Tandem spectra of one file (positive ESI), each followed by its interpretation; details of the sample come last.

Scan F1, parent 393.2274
93.0698:1
107.0855:4
133.1011:4
135.1167:11 = C10H15+
161.0960:4 = C11H13O+
179.1066:20 = C11H15O2+
197.1171:100 = C11H17O3+
375.1458:1
Result: The ion is C22H33O6+. Confidence 1.00. RT 5.0 min.

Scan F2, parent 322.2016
146.0964:10 = C10H12N+
158.0964:41 = C11H12N+
176.1066:7 = C11H14NO+
188.1063:5 = C12H14NO+
188.1430:5 = C13H18N+
189.1512:13 = C13H19N+•
190.1590:11 = C13H20N+
202.1590:12 = C14H20N+
214.1591:11 = C15H20N+
226.1589:10 = C16H20N+
230.1172:9
232.1697:18 = C15H22NO+
244.1694:10 = C16H22NO+
248.1281:21 = C14H18NO3+
258.1132:7
268.1696:5 = C18H22NO+
277.1912:10
286.1816:6
304.1187:10
304.1568:7
304.1907:58 = C18H26NO3+
322.2032:100 = precursor
Result: The ion is C18H28NO4+. Confidence 0.98. RT 5.0 min.

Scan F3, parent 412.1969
109.0647:19 = C7H9O+
182.0497:23
215.1058:19 = C14H15O2+
229.1214:19 = C15H17O2+
257.1186:24
266.1058:23
271.1327:22 = C17H19O3+
285.1479:20 = C18H21O3+
303.1592:22 = C18H23O4+
313.1432:36 = C19H21O4+
317.1386:22 = C18H21O5+
331.1173:33 = C18H19O6+
331.1541:53 = C19H23O5+
341.1386:24 = C20H21O5+
349.1277:40 = C18H21O7+
349.1651:47 = C19H25O6+
359.1108:21
359.1493:63 = C20H23O6+
377.1219:52
377.1599:100 = C20H25O7+
395.1313:33
395.1759:63
Result: C20H30NO8+; most likely C20H26O8 as [M+NH4]+. No structure assigned. Confidence 0.95. RT 5.0 min.

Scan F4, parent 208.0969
84.9598:1
103.0542:1
105.0699:48 = C8H9+
121.0647:2
130.0650:4
138.0911:1
148.0756:100 = C9H10NO+
162.0907:2
190.0854:4 = C11H12NO2+
208.0963:22 = precursor
Result: C11H14NO3+; most likely C11H13NO3 as [M+H]+. No structure assigned. Confidence 0.91. RT 5.0 min.
Chance of each structure for C11H13NO3 [M+H]+: methyl 2-oxo-2-(2-phenylethylamino)acetate, COC(=O)C(=O)NCCc1ccccc1 (22%); 3-oxo-3-(2-phenylethylamino)propanoic acid, O=C(O)CC(=O)NCCc1ccccc1 (in silico) (14%); not listed (64%)

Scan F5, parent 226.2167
84.0809:5 = C5H10N+
88.0757:3
90.0914:71 = C4H12NO+
102.0913:10 = C5H12NO+
124.0757:1
138.0911:1
152.0702:1
156.1383:18 = C9H18NO+
158.1539:55 = C9H20NO+
166.0847:1
176.1071:1
180.1019:1
180.1746:1
190.0846:1
194.0810:3
208.0945:1
208.1690:1
208.2060:1
226.2165:100 = precursor
Result: The ion is C14H28NO+. Confidence 0.99. RT 5.0 min.

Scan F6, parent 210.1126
91.0542:1
95.0855:1
108.0808:1
119.0855:4
121.0885:1
121.1012:3
122.0964:1
136.1120:22 = C9H14N+
138.0913:6 = C8H12NO+
147.0804:2
150.0911:3
164.1070:100 = C10H14NO+
168.1381:2
178.0858:1
192.1016:6 = C11H14NO2+
210.1117:21 = precursor
Result: C11H16NO3+; most likely C11H15NO3 as [M+H]+. No structure assigned. Confidence 0.87. RT 5.0 min.

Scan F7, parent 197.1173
81.0700:8 = C6H9+
83.0493:5 = C5H7O+
91.0543:5 = C7H7+
93.0699:11 = C7H9+
95.0492:7 = C6H7O+
95.0855:6 = C7H11+
105.0699:8 = C8H9+
107.0855:32 = C8H11+
109.0648:9 = C7H9O+
109.1012:11 = C8H13+
113.0597:6 = C6H9O2+
119.0855:9 = C9H11+
121.0647:7 = C8H9O+
133.1011:32
135.1167:50 = C10H15+
137.0597:8 = C8H9O2+
137.0960:22 = C9H13O+
137.1324:20
151.1118:9 = C10H15O+
161.0961:29 = C11H13O+
179.1066:98 = C11H15O2+
197.1170:100 = precursor
Result: [M+H]+ of Loliolide (C11H16O3); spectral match. CC1(C)CC(O)CC2(C)OC(=O)C=C12. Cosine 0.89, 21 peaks. RT 5.0 min.

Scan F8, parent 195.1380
93.0699:1 = C7H9+
95.0491:1 = C6H7O+
107.0856:2 = C8H11+
109.0647:1 = C7H9O+
111.0440:2 = C6H7O2+
121.0648:1 = C8H9O+
121.1010:1
125.0596:1 = C7H9O2+
135.0805:2
135.1167:1 = C10H15+
138.0674:2 = C8H10O2+•
149.0599:1
149.0961:3 = C10H13O+
151.0753:12 = C9H11O2+
153.0908:1 = C9H13O2+
154.1226:1
166.0988:17 = C10H14O2+•
167.1065:1 = C10H15O2+
177.0544:1
177.0906:2
177.1269:1 = C12H17O+
195.1378:100 = precursor
Result: The ion is C12H19O2+. Confidence 1.00. RT 5.1 min.

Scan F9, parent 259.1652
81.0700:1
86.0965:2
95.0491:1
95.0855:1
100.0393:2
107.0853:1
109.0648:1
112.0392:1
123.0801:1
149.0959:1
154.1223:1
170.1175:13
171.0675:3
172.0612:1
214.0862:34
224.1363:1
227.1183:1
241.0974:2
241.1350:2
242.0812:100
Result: No confident match or formula. RT 5.1 min.

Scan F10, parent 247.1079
83.0492:2
101.0597:7 = C5H9O2+
147.0552:100 = C8H7N2O+
149.1071:2
201.1024:9 = C12H13N2O+
229.0976:15 = C13H13N2O2+
247.1079:50 = precursor
Result: C13H15N2O3+; most likely C13H14N2O3 as [M+H]+. No structure assigned. Confidence 0.98. RT 5.1 min.
Chance of each structure for C13H14N2O3 [M+H]+: 5-(4-oxoquinazolin-3-yl)pentanoic acid, O=C(O)CCCCn1cnc2ccccc2c1=O (6%); 2,2-dimethyl-3-(4-oxoquinazolin-3-yl)propanoic acid, CC(C)(Cn1cnc2ccccc2c1=O)C(=O)O (4%); not listed (90%)

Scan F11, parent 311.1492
81.0700:9 = C6H9+
85.0649:7 = C5H9O+
99.0440:6 = C5H7O2+
109.0648:12 = C7H9O+
121.0648:13 = C8H9O+
125.0597:8 = C7H9O2+
127.0753:55 = C7H11O2+
139.0753:38 = C8H11O2+
149.0597:14 = C9H9O2+
149.0960:10 = C10H13O+
177.0909:15 = C11H13O2+
187.1116:9 = C13H15O+
205.1221:10 = C13H17O2+
215.1066:8 = C14H15O2+
219.1379:15 = C14H19O2+
229.1223:10 = C15H17O2+
233.1173:100 = C14H17O3+
247.1328:36 = C15H19O3+
265.1434:30 = C15H21O4+
275.1277:37 = C16H19O4+
293.1381:43 = C16H21O5+
311.1464:32 = precursor
Result: C16H23O6+; most likely C16H22O6 as [M+H]+. No structure assigned. Confidence 0.93. RT 5.1 min.

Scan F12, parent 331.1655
162.0550:6 = C9H8NO2+
189.0661:5 = C10H9N2O2+
215.0823:4 = C12H11N2O2+
215.1179:3
224.0943:5
229.0986:6
237.1021:5 = C15H13N2O+
243.1126:5 = C14H15N2O2+
252.1258:10
253.1338:18 = C16H17N2O+
257.0920:8 = C14H13N2O3+
257.1282:9 = C15H17N2O2+
267.1120:4
271.1073:8 = C15H15N2O3+
275.1389:5 = C15H19N2O3+
281.1284:46 = C17H17N2O2+
285.1233:13 = C16H17N2O3+
295.1069:4
299.1389:100 = C17H19N2O3+
303.1335:5 = C16H19N2O4+
313.1179:24
331.1653:25 = precursor
Result: C18H23N2O4+; most likely C18H22N2O4 as [M+H]+. No structure assigned. Confidence 0.77. RT 5.1 min.

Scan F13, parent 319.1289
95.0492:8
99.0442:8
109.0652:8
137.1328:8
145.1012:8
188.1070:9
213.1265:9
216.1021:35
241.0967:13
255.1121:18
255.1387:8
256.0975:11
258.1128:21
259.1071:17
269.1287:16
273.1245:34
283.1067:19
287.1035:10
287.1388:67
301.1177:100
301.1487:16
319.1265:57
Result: Unassigned. RT 5.1 min.

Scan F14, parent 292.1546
95.0855:2
109.1012:3
112.0393:2
123.1167:6 = C9H15+
124.0392:26 = C6H6NO2+
133.1011:2
138.0549:23 = C7H8NO2+
150.0549:2
152.0705:8 = C8H10NO2+
162.0547:1
164.0703:1
176.0703:1
187.1116:2
190.0860:2
204.1017:2
232.0960:1
232.1325:1
246.1488:67 = C15H20NO2+
256.1331:6 = C16H18NO2+
274.1096:2
274.1437:22 = C16H20NO3+
292.1544:100 = precursor
Result: C16H22NO4+; most likely C16H21NO4 as [M+H]+. No structure assigned. Confidence 0.98. RT 5.2 min.

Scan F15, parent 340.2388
95.0854:3
97.0649:3
99.0440:3
109.0648:3
122.0964:3
186.1129:2
194.0965:8 = C14H12N+
195.1041:28 = C14H13N+•
203.1064:3
239.1179:100 = C15H15N2O+
259.1330:5
262.1079:3
272.1863:3
277.1073:2
277.1439:5
287.1281:5
287.1638:3
295.1541:2
305.1024:3
305.1382:8
305.1746:4
323.1485:7
Result: [M+H]+ of C21H29N3O: disopyramide, CC(C)N(CCC(C(N)=O)(c1ccccc1)c1ccccn1)C(C)C, or an isomer much like it. Confidence 0.98. RT 5.2 min.
Chance of each structure for C21H29N3O [M+H]+: disopyramide, CC(C)N(CCC(C(N)=O)(c1ccccc1)c1ccccn1)C(C)C (49%); not listed (51%)

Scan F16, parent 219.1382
83.0492:2
91.0542:1
101.0597:11 = C5H9O2+
107.0490:2
109.0648:1
121.0647:5 = C8H9O+
123.0440:1
131.0854:3
135.0440:4
135.0804:4
145.1011:2
149.0598:4
149.0960:5 = C10H13O+
159.0806:3
159.1169:2
163.0753:16 = C10H11O2+
164.0832:25 = C10H12O2+•
173.0959:1
173.1325:1
177.0909:100 = C11H13O2+
191.1064:8 = C12H15O2+
219.1378:56 = precursor
Result: The ion is C14H19O2+. Confidence 0.99. RT 5.2 min.
Chance of each structure for C14H18O2 [M+H]+: 2,2,7,7-tetramethyl-3,6-dihydrofuro[3,2-g][1]benzofuran, CC1(C)Cc2ccc3c(c2O1)OC(C)(C)C3 (6%); 3,8-dimethyl-2,3,4,7,8,9-hexahydropyrano[2,3-g]chromene, CC1COc2cc3c(cc2C1)OCC(C)C3 (5%); 2,2-dimethyl-7-(2-methylprop-2-enoxy)-3H-1-benzofuran, C=C(C)COc1cccc2c1OC(C)(C)C2 (4%); not listed (85%)

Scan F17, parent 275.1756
99.0454:1
105.0714:1
109.0663:1
119.0871:1
133.1010:1
161.0961:1
187.1231:14 = C12H15N2+
188.1308:3
189.1048:1
190.0856:1
204.1018:2
206.1180:1
215.1080:1
229.0978:1
229.1240:1
229.1701:8 = C15H21N2+
230.1173:1
257.0890:2
257.1237:1
257.1650:46 = C16H21N2O+
258.1131:1
275.1754:100 = precursor
Result: C16H23N2O2+; most likely C16H22N2O2 as [M+H]+. No structure assigned. Confidence 0.90. RT 5.2 min.
Chance of each structure for C16H22N2O2 [M+H]+: CC(C)(Cc1nc2ccc(C(C)(C)C)cc2[nH]1)C(=O)O (30%); CC(C)c1ccc2c(c1)nc(CC(C)(C)C(=O)O)n2C (3%); not listed (67%)

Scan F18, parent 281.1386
83.0856:22 = C6H11+
85.0285:9 = C4H5O2+
93.0699:6 = C7H9+
107.0855:11 = C8H11+
109.1012:37 = C8H13+
111.0441:7 = C6H7O2+
111.0804:100 = C7H11O+
113.0232:62 = C5H5O3+
125.0960:7 = C8H13O+
127.1117:62 = C8H15O+
137.0233:42 = C7H5O3+
151.0753:6 = C9H11O2+
153.0910:20 = C9H13O2+
169.1222:19 = C10H17O2+
179.1064:8 = C11H15O2+
203.1063:13 = C13H15O2+
205.0858:20 = C12H13O3+
217.1223:7 = C14H17O2+
221.1172:83 = C13H17O3+
245.1169:7 = C15H17O3+
263.1277:95 = C15H19O4+
281.1358:16 = precursor
Result: C15H21O5+; most likely C15H20O5 as [M+H]+. No structure assigned. Confidence 0.94. RT 5.2 min.

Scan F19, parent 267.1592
99.0440:10 = C5H7O2+
105.0698:8 = C8H9+
107.0854:8 = C8H11+
109.0647:9 = C7H9O+
121.1011:10
123.0804:8
133.1010:8
149.0961:9 = C10H13O+
161.0960:10 = C11H13O+
167.1066:9 = C10H15O2+
175.1117:8 = C12H15O+
189.1272:10 = C13H17O+
191.1064:11 = C12H15O2+
203.1064:9 = C13H15O2+
207.1377:14 = C13H19O2+
209.1171:42 = C12H17O3+
221.1167:9 = C13H17O3+
231.0651:11
231.1376:11 = C15H19O2+
249.1125:12
249.1486:24 = C15H21O3+
267.1588:100 = precursor
Result: The ion is C15H23O4+. Confidence 0.98. RT 5.2 min.

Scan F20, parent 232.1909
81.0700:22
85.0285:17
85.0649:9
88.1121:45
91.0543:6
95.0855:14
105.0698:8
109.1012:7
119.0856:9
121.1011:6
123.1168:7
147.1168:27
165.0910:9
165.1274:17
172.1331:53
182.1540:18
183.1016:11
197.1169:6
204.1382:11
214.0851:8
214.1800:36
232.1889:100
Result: Unassigned. RT 5.2 min.

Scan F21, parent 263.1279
83.0857:15 = C6H11+
95.0491:17 = C6H7O+
107.0857:15 = C8H11+
111.0805:21 = C7H11O+
119.0856:14 = C9H11+
137.0233:29 = C7H5O3+
157.1011:22 = C12H13+
159.0807:15 = C11H11O+
161.0960:24 = C11H13O+
175.0748:15 = C11H11O2+
175.1115:23 = C12H15O+
189.1047:25
199.1113:19 = C14H15O+
203.1056:33
205.0849:19 = C12H13O3+
217.0830:15
217.1215:35 = C14H17O2+
221.1171:58 = C13H17O3+
231.1492:15
245.0816:23
245.1184:41
263.1293:100 = precursor
Result: The ion is C15H19O4+. Confidence 1.00. RT 5.2 min.

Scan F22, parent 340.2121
81.0701:36 = C6H9+
82.0734:16
99.0805:18 = C6H11O+
109.0648:32 = C7H9O+
110.0682:12
114.0913:20 = C6H12NO+
131.0703:30 = C6H11O3+
131.1179:19
141.0910:58 = C8H13O2+
142.0945:34
158.0962:27 = C11H12N+
248.1285:16
259.1335:12 = C16H19O3+
277.1434:13 = C16H21O4+
287.1279:15
304.1905:45 = C18H26NO3+
305.1016:11
305.1385:26
322.1656:21
322.2017:100 = C18H28NO4+
322.2379:16
323.1490:19
Result: Tentative composition C18H30NO5+. Confidence 0.72. RT 5.3 min.

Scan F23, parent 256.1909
83.0493:1
84.0809:6 = C5H10N+
87.0441:14 = C4H7O2+
102.0549:39 = C4H8NO2+
109.1011:1
114.0548:3
120.0655:100 = C4H10NO3+
132.0655:6 = C5H10NO3+
137.0963:2
161.0961:5 = C11H13O+
170.1174:8 = C9H16NO2+
175.1119:1
179.1066:2
188.1280:66 = C9H18NO3+
193.1221:1
203.1064:4
211.1227:3
221.1172:10
227.1054:5
239.1285:12
241.1209:9
256.1911:23 = precursor
Result: The ion is C14H26NO3+. Confidence 0.99. RT 5.3 min.

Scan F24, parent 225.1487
81.0700:7 = C6H9+
83.0856:8 = C6H11+
95.0855:9 = C7H11+
97.0648:13 = C6H9O+
99.0440:100 = C5H7O2+
107.0855:40 = C8H11+
109.0648:33 = C7H9O+
109.1011:7 = C8H13+
119.0855:8 = C9H11+
121.1011:22
123.0803:37
123.1167:16 = C9H15+
125.0960:12 = C8H13O+
147.1167:12 = C11H15+
149.0961:26 = C10H13O+
165.1273:20 = C11H17O+
167.1066:39 = C10H15O2+
179.1066:8 = C11H15O2+
183.1378:49 = C11H19O2+
189.1272:14 = C13H17O+
207.1378:22 = C13H19O2+
225.1484:28 = precursor
Result: The ion is C13H21O3+. Confidence 1.00. RT 5.3 min.

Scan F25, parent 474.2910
83.0491:20 = C5H7O+
87.0441:20 = C4H7O2+
89.0597:47 = C4H9O2+
95.0489:20 = C6H7O+
97.0648:23 = C6H9O+
101.0596:15 = C5H9O2+
103.0754:100 = C5H11O2+
107.0854:15 = C8H11+
109.0648:19 = C7H9O+
125.0597:16 = C7H9O2+
127.0754:24 = C7H11O2+
129.0544:18 = C6H9O3+
143.0703:92 = C7H11O3+
151.0751:15 = C9H11O2+
157.0863:16 = C8H13O3+
161.0809:43 = C7H13O4+
191.1277:32 = C9H19O4+
202.1796:36 = C11H24NO2+
217.1071:19 = C10H17O5+
236.1501:16 = C10H22NO5+
249.1327:21 = C11H21O6+
456.1646:19
Result: The ion is C20H44NO11+. Confidence 0.95. RT 5.3 min.

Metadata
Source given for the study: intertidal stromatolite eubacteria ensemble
Mass spectrometer: Q Exactive
Material: pool water (dissolved organic matter)
Setting: stromatolite barrage pool
Site: S7
Method: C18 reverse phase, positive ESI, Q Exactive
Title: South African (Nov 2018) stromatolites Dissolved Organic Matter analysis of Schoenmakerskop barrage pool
